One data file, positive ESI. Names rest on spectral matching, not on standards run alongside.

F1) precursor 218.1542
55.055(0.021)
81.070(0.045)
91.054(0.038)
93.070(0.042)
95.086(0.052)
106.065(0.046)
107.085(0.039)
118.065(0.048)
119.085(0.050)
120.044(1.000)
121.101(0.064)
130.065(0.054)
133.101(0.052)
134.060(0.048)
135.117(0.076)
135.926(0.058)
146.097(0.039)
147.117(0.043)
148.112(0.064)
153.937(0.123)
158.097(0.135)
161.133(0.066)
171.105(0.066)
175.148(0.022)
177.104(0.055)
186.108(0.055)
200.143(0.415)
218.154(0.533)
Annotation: Composition C14H20NO+; not identified further. It comes off at 6.5 min.
Peaks: m/z 81.070 C6H9+ | m/z 93.070 C7H9+ | m/z 95.086 C7H11+ | m/z 106.065 C7H8N+ | m/z 118.065 C8H8N+ | m/z 119.085 C9H11+ (C5H9NO lost) | m/z 120.044 C7H6NO+ (C7H14 lost) | m/z 121.101 C9H13+ (C5H7NO lost) | m/z 130.065 C9H8N+ (C5H12O lost) | m/z 133.101 C10H13+ (C4H7NO lost) | m/z 134.060 C8H8NO+ (C6H12 lost) | m/z 135.117 C10H15+ (C4H5NO lost) | m/z 147.117 C11H15+ (C3H5NO lost) | m/z 148.112 C10H14N+ (C4H6O lost) | m/z 158.097 C11H12N+ (C3H8O lost) | m/z 161.133 C12H17+ (C2H3NO lost) | m/z 200.143 C14H18N+ (H2O lost) | m/z 218.154 C14H20NO+ (precursor)

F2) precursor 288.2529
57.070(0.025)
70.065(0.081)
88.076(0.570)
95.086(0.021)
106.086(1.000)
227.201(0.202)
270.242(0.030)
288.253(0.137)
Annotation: Putatively Lauryl diethanolamide (C16H33NO3, [M+H]+): CCCCCCCCCCCC(=O)N(CCO)CCO The spectrum does not place double bonds or branches. Compound class: Fatty Acyls. It comes off at 6.5 min.
Peaks: m/z 57.070 C4H9+ | m/z 70.065 C4H8N+ | m/z 88.076 C4H10NO+ | m/z 95.086 C7H11+ | m/z 106.086 C4H12NO2+ | m/z 227.201 C14H27O2+ (C2H7NO lost) | m/z 270.242 C16H32NO2+ (H2O lost) | m/z 288.253 C16H34NO3+ (precursor)

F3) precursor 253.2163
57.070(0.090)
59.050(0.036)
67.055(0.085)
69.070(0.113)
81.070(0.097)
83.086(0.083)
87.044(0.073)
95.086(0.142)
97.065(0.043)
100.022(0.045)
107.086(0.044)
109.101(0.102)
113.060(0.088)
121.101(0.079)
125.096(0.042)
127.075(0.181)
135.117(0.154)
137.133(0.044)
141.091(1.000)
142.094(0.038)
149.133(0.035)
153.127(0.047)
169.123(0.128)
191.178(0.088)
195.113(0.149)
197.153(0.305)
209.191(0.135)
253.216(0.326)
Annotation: Composition C16H29O2+; not identified further. It comes off at 6.5 min.
Peaks: m/z 57.070 C4H9+ | m/z 67.055 C5H7+ | m/z 69.070 C5H9+ | m/z 81.070 C6H9+ | m/z 83.086 C6H11+ | m/z 87.044 C4H7O2+ | m/z 95.086 C7H11+ | m/z 97.065 C6H9O+ | m/z 107.086 C8H11+ | m/z 109.101 C8H13+ | m/z 113.060 C6H9O2+ | m/z 121.101 C9H13+ | m/z 125.096 C8H13O+ | m/z 127.075 C7H11O2+ | m/z 135.117 C10H15+ | m/z 137.133 C10H17+ | m/z 141.091 C8H13O2+ | m/z 153.127 C10H17O+ | m/z 169.123 C10H17O2+ (C6H12 lost) | m/z 191.178 C14H23+ (C2H6O2 lost) | m/z 197.153 C12H21O2+ (C4H8 lost) | m/z 209.191 C14H25O+ (C2H4O lost) | m/z 253.216 C16H29O2+ (precursor)

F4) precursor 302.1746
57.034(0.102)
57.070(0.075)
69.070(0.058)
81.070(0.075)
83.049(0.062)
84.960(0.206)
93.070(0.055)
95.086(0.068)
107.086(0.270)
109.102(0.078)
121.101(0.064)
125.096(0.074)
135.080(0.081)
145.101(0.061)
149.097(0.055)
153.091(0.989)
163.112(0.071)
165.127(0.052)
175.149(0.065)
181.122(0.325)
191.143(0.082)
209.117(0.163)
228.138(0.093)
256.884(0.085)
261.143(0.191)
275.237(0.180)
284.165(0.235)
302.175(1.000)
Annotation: Level 4: C18H23NO3 | [M+H]+. It comes off at 6.5 min.
Peaks: m/z 57.034 C3H5O+ | m/z 57.070 C4H9+ | m/z 69.070 C5H9+ | m/z 81.070 C6H9+ | m/z 83.049 C5H7O+ | m/z 93.070 C7H9+ | m/z 95.086 C7H11+ | m/z 107.086 C8H11+ | m/z 109.102 C8H13+ | m/z 121.101 C9H13+ | m/z 125.096 C8H13O+ | m/z 135.080 C9H11O+ | m/z 145.101 C11H13+ | m/z 149.097 C10H13O+ | m/z 153.091 C9H13O2+ | m/z 163.112 C11H15O+ | m/z 165.127 C11H17O+ | m/z 181.122 C11H17O2+ | m/z 191.143 C13H19O+ | m/z 209.117 C12H17O3+ (C6H7N lost) | m/z 228.138 C15H18NO+ (C3H6O2 lost) | m/z 284.165 C18H22NO2+ (H2O lost) | m/z 302.175 C18H24NO3+ (precursor)

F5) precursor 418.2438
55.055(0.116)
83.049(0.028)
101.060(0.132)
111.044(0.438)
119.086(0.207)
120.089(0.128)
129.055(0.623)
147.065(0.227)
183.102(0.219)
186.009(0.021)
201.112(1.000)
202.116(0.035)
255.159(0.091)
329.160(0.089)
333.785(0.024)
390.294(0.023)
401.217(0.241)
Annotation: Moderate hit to (AA-BD)2 cylic, O=C1CCCCC(=O)OCCCCOC(=O)CCCCC(=O)OCCCCO1; C20H32O8 as [M+NH4]+. The formula is firmer than the structure. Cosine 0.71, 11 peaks. It comes off at 6.5 min.
Peaks: m/z 55.055 C4H7+ | m/z 83.049 C5H7O+ | m/z 101.060 C5H9O2+ | m/z 111.044 C6H7O2+ | m/z 129.055 C6H9O3+ | m/z 147.065 C6H11O4+ | m/z 183.102 C10H15O3+ | m/z 201.112 C10H17O4+ | m/z 255.159 C14H23O4+ | m/z 401.217 C20H33O8+ (NH3 lost)

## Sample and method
Source given for the study: food fermentation metagenome
Instrument: Q Exactive
Preparation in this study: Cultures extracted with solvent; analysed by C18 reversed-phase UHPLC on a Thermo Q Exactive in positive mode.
Method: C18 RP-UHPLC positive, Q Exactive
Dataset: cheese cultures - Jan 2018
MassIVE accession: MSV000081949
